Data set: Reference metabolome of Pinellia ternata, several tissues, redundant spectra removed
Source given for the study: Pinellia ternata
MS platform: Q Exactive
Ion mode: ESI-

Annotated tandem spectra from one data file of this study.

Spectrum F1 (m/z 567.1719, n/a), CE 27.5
123.0453: 155 <C7H7O2->; 125.0245: 168 <C6H5O3->; 167.0350: 282 <C8H7O4->; 209.0454: 264 <C10H9O5->; 239.0565: 131 <C11H11O6->; 315.0872: 210 <C17H15O6->; 357.0980: 941 <C19H17O7->; 362.2699: 152; 387.1083: 999 <C20H19O8->; 417.1189: 466 <C21H21O9->; 447.1294: 198 <C22H23O10->; 459.1287: 123 <C23H23O10->; 477.1404: 212 <C23H25O11- (C3H6O3 lost)>; 567.1671: 168 <precursor>
Assignment: Ion C26H31O14-, likely [M-H]- of C26H32O14; structure open.

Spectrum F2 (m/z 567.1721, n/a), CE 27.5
57.0345: 315 <C3H5O->; 59.0138: 371 <C2H3O2->; 99.0452: 361 <C5H7O2->; 123.0452: 187 <C7H7O2->; 125.0245: 343 <C6H5O3->; 167.0349: 433 <C8H7O4->; 209.0456: 329 <C10H9O5->; 315.0877: 172 <C17H15O6->; 357.0978: 999 <C19H17O7->; 387.1086: 956 <C20H19O8->; 417.1179: 368; 447.1297: 159 <C22H23O10->; 477.1401: 244 <C23H25O11- (C3H6O3 lost)>; 531.2441: 298
Assignment: Ion formula C26H31O14-; adduct and structure open.

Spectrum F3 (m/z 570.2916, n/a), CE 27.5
59.0138: 29; 71.0138: 22; 89.0246: 27; 101.0244: 20; 165.1284: 99 <C11H17O->; 247.2068: 56 <C17H27O->; 253.0927: 156 <C9H17O8->; 273.1858: 29; 291.1964: 999 <C18H27O3->; 292.1996: 34
Assignment: The ion is best explained as C28H44NO11-.

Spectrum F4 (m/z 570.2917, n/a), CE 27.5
59.0138: 36; 71.0139: 25; 89.0245: 25; 101.0243: 23; 165.1284: 103 <C11H17O->; 247.2068: 55 <C17H27O->; 253.0927: 174 <C9H17O8->; 273.1862: 30; 291.1965: 999 <C18H27O3->; 292.2000: 33
Assignment: Formula only (level 4): ion C28H44NO11-; adduct uncertain.

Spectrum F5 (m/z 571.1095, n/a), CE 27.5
59.0138: 106 <C2H3O2->; 295.0609: 91 <C17H11O5->; 307.0609: 102 <C18H11O5->; 321.0765: 109 <C19H13O5->; 348.2537: 107; 349.0716: 381 <C20H13O6->; 351.0511: 113 <C19H11O7->; 377.0670: 111 <C21H13O7->; 379.0824: 183 <C21H15O7->; 407.0769: 95 <C22H15O8->; 469.1135: 139 <C24H21O10->; 471.0938: 151 <C23H19O11->; 553.0984: 438 <C27H21O13- (H2O lost)>; 571.1093: 999 <precursor>
Assignment: Ion formula C27H23O14-; adduct and structure open.

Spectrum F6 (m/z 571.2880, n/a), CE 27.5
78.9590: 747 <O3P->; 92.9278: 30; 96.9602: 17; 96.9695: 131 <H2O4P->; 152.9959: 646 <C3H6O5P->; 223.0016: 32; 241.0118: 323 <C6H10O8P->; 255.2328: 803 <C16H31O2->; 256.2351: 30; 315.0473: 75; 391.2252: 44 <C19H36O6P->; 571.2887: 999 <precursor>
Assignment: LPI 16:0, C25H49O12P, [M-H]-; lysophosphatidylinositol by its class-specific fragments.

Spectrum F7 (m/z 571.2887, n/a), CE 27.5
78.9591: 692 <O3P->; 92.9279: 149; 94.0545: 23; 96.9600: 42; 96.9696: 156 <H2O4P->; 152.9959: 741 <C3H6O5P->; 188.9674: 22; 223.0014: 37 <C6H8O7P->; 241.0124: 303 <C6H10O8P->; 255.2330: 755 <C16H31O2->; 267.2819: 26; 315.0480: 76 <C9H16O10P->; 391.2257: 42 <C19H36O6P->; 571.2887: 999 <precursor>
Assignment: [M-H]- of LPI 16:0, C25H49O12P (rule-based lipid annotation).

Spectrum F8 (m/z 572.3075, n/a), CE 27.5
59.0137: 64 <C2H3O2->; 71.0138: 25; 89.0244: 36; 101.0242: 43 <C4H5O3->; 161.0457: 23; 195.1391: 69 <C12H19O2->; 223.1339: 39; 253.0927: 390 <C9H17O8->; 275.2021: 40 <C18H27O2->; 293.2122: 999 <C18H29O3->; 294.2162: 44
Assignment: The ion is best explained as C28H46NO11-.

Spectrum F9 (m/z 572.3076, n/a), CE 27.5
59.0138: 42 <C2H3O2->; 71.0136: 32; 89.0245: 31; 101.0241: 34; 195.1392: 75 <C12H19O2->; 223.1340: 50 <C13H19O3->; 253.0929: 381 <C9H17O8->; 275.2013: 40 <C18H27O2->; 293.2124: 999 <C18H29O3->; 294.2151: 44; 492.2198: 20; 529.2993: 21
Assignment: The ion is best explained as C28H46NO11-.

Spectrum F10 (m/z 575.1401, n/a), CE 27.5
117.0347: 59 <C8H5O->; 283.0612: 71 <C16H11O5->; 295.0617: 91 <C17H11O5->; 297.0758: 140; 311.0557: 107 <C17H11O6->; 323.0559: 92 <C18H11O6->; 325.0711: 64 <C18H13O6->; 351.0527: 122; 353.0663: 351 <C19H13O7->; 369.0612: 81 <C19H13O8->; 383.0761: 66; 473.1064: 86; 489.1025: 69; 575.1401: 999 <precursor>
Assignment: Ion formula C27H27O14-; adduct and structure open.

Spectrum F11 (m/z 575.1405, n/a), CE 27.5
117.0347: 78 <C8H5O->; 283.0611: 153 <C16H11O5->; 295.0613: 106 <C17H11O5->; 297.0768: 206 <C17H13O5->; 311.0562: 115 <C17H11O6->; 323.0560: 89 <C18H11O6->; 325.0714: 81 <C18H13O6->; 353.0666: 290 <C19H13O7->; 369.0612: 135 <C19H13O8->; 383.0769: 127 <C20H15O8->; 399.0717: 91 <C20H15O9->; 473.1083: 155 <C23H21O11->; 489.1042: 203 <C23H21O12- (C4H6O2 lost)>; 575.1404: 999 <precursor>
Assignment: Ion C27H27O14-, likely [M-H]- of C27H28O14; structure open. Likely class: Flavonoids.
Possible structures (probability): CC1OC(c2c(O)c(C3OC(CO)C(O)C(O)C3O)c3oc(-c4ccc(O)cc4)cc(=O)c3c2O)C(O)C(O)C1=O as [M-H]- (in silico) 8%; Vicenin 2, O=c1cc(-c2ccc(O)cc2)oc2c(C3OC(CO)C(O)C(O)C3O)c(O)c(C3OC(CO)C(O)C(O)C3O)c(O)c12 as [M-H-H2O]- 3%; none of these 89%

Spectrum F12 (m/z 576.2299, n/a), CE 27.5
57.0345: 366 <C3H5O->; 59.0138: 396 <C2H3O2->; 61.9883: 999; 71.0138: 156 <C3H3O2->; 73.0294: 147 <C3H5O2->; 89.0244: 102 <C3H5O3->; 99.0452: 352 <C5H7O2->; 101.0244: 253 <C4H5O3->; 125.0245: 192 <C6H5O3->; 151.0037: 127; 161.0457: 107 <C6H9O5->; 269.0438: 84; 271.0612: 475 <C15H11O5->; 513.2340: 146
Assignment: Ion formula probably C25H38NO14-.

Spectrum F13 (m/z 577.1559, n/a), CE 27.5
59.0137: 27; 89.0242: 20; 117.0345: 27 <C8H5O->; 268.0375: 251 <C15H8O5-•>; 269.0453: 999 <C15H9O5->; 270.0486: 23; 577.1556: 491 <precursor>
Assignment: Neutral formula C27H30O14 ([M-H]-); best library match Rhoifolin, SMILES CC1OC(OC2C(Oc3cc(O)c4c(=O)cc(-c5ccc(O)cc5)oc4c3)OC(CO)C(O)C2O)C(O)C(O)C1O. Ambiguous: CC1OC(Oc2ccc(-c3cc(=O)c4c(O)cc(OC5OC(CO)C(O)C(O)C5O)cc4o3)cc2)C(O)C(O)C1O fits too.

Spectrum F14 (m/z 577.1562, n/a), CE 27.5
59.0138: 71 <C2H3O2->; 61.9882: 77; 87.0088: 79 <C3H3O3->; 132.0216: 113; 133.0296: 167 <C8H5O2->; 134.0378: 35; 160.0165: 197; 177.0193: 195 <C9H5O4->; 179.0348: 123 <C9H7O4->; 207.0298: 640 <C10H7O5->; 222.0532: 601 <C11H10O5-•>; 237.0767: 999 <C12H13O5->; 340.0800: 128 <C15H16O9-•>; 383.0772: 94 <C20H15O8->
Assignment: Ion C27H29O14-, likely [M-H]- of C27H30O14; structure open.

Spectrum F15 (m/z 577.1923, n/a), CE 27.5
77.0396: 40 <C6H5->; 95.0503: 65 <C6H7O->; 105.0346: 220 <C7H5O->; 133.0295: 999 <C8H5O2->; 177.0192: 699 <C9H5O4->
Assignment: Formula C28H34O13 ([M-H]-), rings plus double bonds: 12. No structure assigned.

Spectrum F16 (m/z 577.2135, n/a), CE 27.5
59.0137: 999 <C2H3O2->; 71.0138: 712 <C3H3O2->; 85.0297: 119 <C4H5O2->; 89.0244: 731 <C3H5O3->; 101.0244: 470 <C4H5O3->; 113.0244: 229 <C5H5O3->; 119.0350: 355 <C4H7O4->; 125.0244: 294 <C6H5O3->; 163.0399: 232; 178.0635: 165; 179.0562: 236; 221.0665: 192 <C8H13O7->; 269.0450: 184; 323.0978: 470 <C12H19O10->
Assignment: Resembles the [M-H]- spectrum of 2-(4-Methoxyphenyl)ethyl 6-O-alpha-L-arabinopyranosyl-beta-D-glucopyranoside (COc1ccc(CCOC2OC(COC3OCC(O)C(O)C3O)C(O)C(O)C2O)cc1, m/z 445.1715); the precursor differs by +C5H8O4. So [M-H]- of C25H38O15. The formula is firmer than the structure.

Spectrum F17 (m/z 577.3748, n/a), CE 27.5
97.0294: 73 <C5H5O2->; 97.0657: 65 <C6H9O->; 99.0087: 278 <C4H3O3->; 125.0971: 148 <C8H13O->; 163.1126: 239 <C11H15O->; 181.1235: 654 <C11H17O2->; 199.1339: 144 <C11H19O3->; 207.1023: 478 <C12H15O3->; 225.1132: 999 <C12H17O4->; 243.1236: 452 <C12H19O5->; 277.2173: 693 <C18H29O2->; 299.1495: 165 <C15H23O6->; 317.1604: 440 <C15H25O7->; 577.3746: 583 <precursor>
Assignment: Ion C33H53O8-, likely [M-H]- of C33H54O8; structure open. Likely class: Fatty Acyls.

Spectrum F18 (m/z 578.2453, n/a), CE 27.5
57.0345: 348 <C3H5O->; 59.0138: 500 <C2H3O2->; 61.9883: 999; 71.0138: 106 <C3H3O2->; 73.0294: 43 <C3H5O2->; 85.0295: 50 <C4H5O2->; 99.0452: 485 <C5H7O2->; 101.0244: 175 <C4H5O3->; 113.0246: 60 <C5H5O3->; 125.0245: 234 <C6H5O3->; 353.1979: 39; 371.2073: 137 <C19H31O7->; 413.2178: 166 <C21H33O8->; 515.2492: 362
Assignment: Ion formula probably C25H40NO14-.

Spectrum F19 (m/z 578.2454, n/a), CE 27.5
57.0345: 219 <C3H5O->; 59.0138: 231 <C2H3O2->; 61.9883: 999; 71.0139: 44 <C3H3O2->; 73.0295: 21; 89.0246: 53 <C3H5O3->; 99.0452: 222 <C5H7O2->; 101.0244: 85 <C4H5O3->; 125.0244: 83 <C6H5O3->; 413.2195: 22; 515.2498: 136
Assignment: Ion formula probably C25H40NO14-.

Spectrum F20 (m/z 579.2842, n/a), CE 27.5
61.9883: 600; 71.0138: 63 <C3H3O2->; 78.9859: 62 <CH3O2S->; 79.9573: 76; 80.9652: 631 <HO3S->; 87.0087: 38 <C3H3O3->; 94.9809: 126 <CH3O3S->; 122.9759: 48 <C2H3O4S->; 148.9915: 64 <C4H5O4S->; 152.9863: 60 <C3H5O5S->; 164.9863: 95 <C4H5O5S->; 225.0073: 177 <C6H9O7S->; 281.2486: 50 <C18H33O2->; 579.2845: 999 <precursor>
Assignment: Ion formula C27H47O11S-; adduct and structure open. Likely class: Glycerolipids.

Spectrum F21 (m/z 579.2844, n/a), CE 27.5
61.9883: 127; 71.0138: 69 <C3H3O2->; 78.9590: 62; 78.9859: 56 <CH3O2S->; 79.9573: 98; 80.9652: 631 <HO3S->; 94.9809: 136 <CH3O3S->; 96.9601: 561 <HO4S->; 134.9760: 42 <C3H3O4S->; 148.9914: 55 <C4H5O4S->; 152.9854: 41; 164.9863: 116 <C4H5O5S->; 225.0074: 154 <C6H9O7S->; 579.2842: 999 <precursor>
Assignment: Ion formula C27H47O11S-; adduct and structure open. Likely class: Glycerolipids.

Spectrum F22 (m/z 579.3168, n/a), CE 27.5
132.0219: 21; 133.0296: 293 <C8H5O2->; 135.0453: 100 <C8H7O2->; 161.0245: 999 <C9H5O3->; 179.0351: 167 <C9H7O4->; 203.0353: 35; 579.3177: 183 <precursor>
Assignment: Ion C31H47O10-, likely [M-H]- of C31H48O10; structure open.
Possible structures for C31H48O10 [M-H]- (probability): CCCCCCCCCCCCCCCC(=O)OCC1OC(OC(=O)C=Cc2ccc(O)c(O)c2)C(O)C(O)C1O (in silico) 12%; none of these 88%

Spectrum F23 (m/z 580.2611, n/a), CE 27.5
57.0345: 189 <C3H5O->; 59.0138: 188 <C2H3O2->; 61.9883: 999; 71.0139: 40 <C3H3O2->; 89.0244: 41 <C3H5O3->; 99.0452: 173 <C5H7O2->; 101.0245: 63 <C4H5O3->; 125.0244: 48 <C6H5O3->; 517.2661: 142
Assignment: Precursor ion composition C25H42NO14-; no structure assigned.

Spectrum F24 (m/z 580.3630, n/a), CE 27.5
59.0138: 192 <C2H3O2->; 61.9883: 359; 63.9926: 43; 78.9590: 202 <O3P->; 152.9962: 31; 168.0432: 25; 224.0694: 75 <C7H15NO5P->; 281.2486: 999 <C18H33O2->; 282.2517: 34; 506.3252: 709 <C25H49NO7P- (C3H6O2 lost)>; 507.3316: 36
Assignment: Ion formula C28H55NO9P-; adduct and structure open.

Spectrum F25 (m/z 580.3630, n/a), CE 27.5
59.0138: 138 <C2H3O2->; 61.9883: 408; 63.9925: 45; 78.9590: 57 <O3P->; 80.9652: 25; 85.0043: 147; 152.9957: 20; 242.0801: 20; 281.2485: 999 <C18H33O2->; 282.2515: 38; 506.3253: 387 <C25H49NO7P- (C3H6O2 lost)>
Assignment: Ion formula C28H55NO9P-; adduct and structure open. Likely class: Glycerophospholipids.

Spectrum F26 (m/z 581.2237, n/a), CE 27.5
59.0138: 999 <C2H3O2->; 61.9883: 382; 71.0137: 514 <C3H3O2->; 85.0295: 89 <C4H5O2->; 89.0244: 716 <C3H5O3->; 101.0244: 279 <C4H5O3->; 113.0244: 260 <C5H5O3->; 119.0349: 284 <C4H7O4->; 143.0350: 82 <C6H7O4->; 161.0458: 63 <C6H9O5->; 175.0401: 55 <C10H7O3->; 179.0563: 142 <C6H11O6->; 401.1601: 412 <C22H25O7->; 581.2227: 61 <precursor>
Assignment: Ion formula C28H37O13-; adduct and structure open.

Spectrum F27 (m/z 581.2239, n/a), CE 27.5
59.0138: 999 <C2H3O2->; 61.9884: 129; 71.0138: 556 <C3H3O2->; 85.0294: 135 <C4H5O2->; 89.0245: 829 <C3H5O3->; 101.0244: 383 <C4H5O3->; 113.0246: 229 <C5H5O3->; 119.0350: 407 <C4H7O4->; 161.0456: 70 <C6H9O5->; 179.0560: 173 <C6H11O6->; 205.0506: 68 <C11H9O4->; 341.1028: 71 <C19H17O6->; 401.1601: 493 <C22H25O7->; 581.2258: 113 <precursor>
Assignment: Ion formula C28H37O13-; adduct and structure open.

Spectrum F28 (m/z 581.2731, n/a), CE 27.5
59.0138: 75 <C2H3O2->; 61.9882: 58; 84.9325: 41; 193.0241: 40; 253.0931: 215 <C9H17O8->; 291.1963: 258 <C18H27O3->; 309.2072: 999 <C18H29O4->; 310.2101: 57; 361.7213: 40; 545.2971: 972 <C27H45O11- (HCl lost)>; 546.3004: 68; 581.2763: 170 <precursor>
Assignment: Ion C27H46ClO11-, likely [M+Cl]- of C27H46O11; structure open.

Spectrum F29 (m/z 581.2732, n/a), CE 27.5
59.0138: 104 <C2H3O2->; 61.9882: 83; 253.0923: 258 <C9H17O8->; 291.1967: 324 <C18H27O3->; 309.2068: 999 <C18H29O4->; 545.2969: 977 <C27H45O11- (HCl lost)>; 581.2748: 304 <precursor>
Assignment: Ion C27H46ClO11-, likely [M+Cl]- of C27H46O11; structure open.

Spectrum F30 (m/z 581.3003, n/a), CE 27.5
71.0137: 55 <C3H3O2->; 78.9588: 36; 78.9859: 66 <CH3O2S->; 79.9573: 95; 80.9652: 594 <HO3S->; 85.0295: 37 <C4H5O2->; 94.9808: 142 <CH3O3S->; 96.9601: 205 <HO4S->; 125.0243: 38 <C6H5O3->; 148.9918: 67 <C4H5O4S->; 152.9863: 57 <C3H5O5S->; 164.9860: 96 <C4H5O5S->; 225.0071: 164 <C6H9O7S->; 581.2997: 999 <precursor>
Assignment: Ion C27H49O11S-, likely [M-H]- of C27H50O11S; structure open. Likely class: Glycerolipids.

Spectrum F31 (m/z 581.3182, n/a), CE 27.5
59.0138: 136 <C2H3O2->; 61.9883: 131; 71.0138: 113 <C3H3O2->; 73.0295: 51 <C3H5O2->; 85.0294: 48 <C4H5O2->; 89.0246: 49 <C3H5O3->; 101.0245: 69 <C4H5O3->; 113.0245: 39 <C5H5O3->; 287.2229: 287 <C16H31O4->; 376.2857: 92; 431.2643: 33 <C22H39O8->; 449.2758: 281 <C22H41O9->; 521.3318: 40; 581.3176: 999 <precursor>
Assignment: Ion formula C27H49O13-; adduct and structure open.

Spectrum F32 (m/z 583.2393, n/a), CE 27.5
59.0138: 220 <C2H3O2->; 61.9882: 98; 71.0137: 122 <C3H3O2->; 85.0295: 51 <C4H5O2->; 89.0242: 90 <C3H5O3->; 101.0243: 80 <C4H5O3->; 137.0242: 100 <C7H5O3->; 151.0399: 53 <C8H7O3->; 180.0429: 60 <C9H8O4-•>; 181.0506: 107 <C9H9O4->; 195.0660: 168 <C10H11O4->; 406.1626: 95 <C21H26O8-•>; 421.1870: 326 <C22H29O8->; 583.2393: 999 <precursor>
Assignment: Ion formula C28H39O13-; adduct and structure open.

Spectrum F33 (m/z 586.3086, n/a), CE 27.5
59.0138: 251 <C2H3O2->; 61.9883: 527; 75.0086: 155 <C2H3O3->; 102.0561: 258 <C4H8NO2->; 108.0216: 113 <C6H4O2-•>; 128.0353: 744 <C5H6NO3->; 130.0874: 236 <C6H12NO2->; 146.0460: 254 <C5H8NO4->; 168.0777: 142 <C7H10N3O2->; 364.2500: 292 <C21H34NO4->; 389.2541: 153 <C20H37O7->; 413.2396: 195 <C18H37O10->; 542.2822: 448 <C24H40N5O9- (C2H4O lost)>; 586.3103: 999 <precursor>
Assignment: Ion formula C26H44N5O10-; adduct and structure open. Likely class: Carboxylic acids and derivatives.
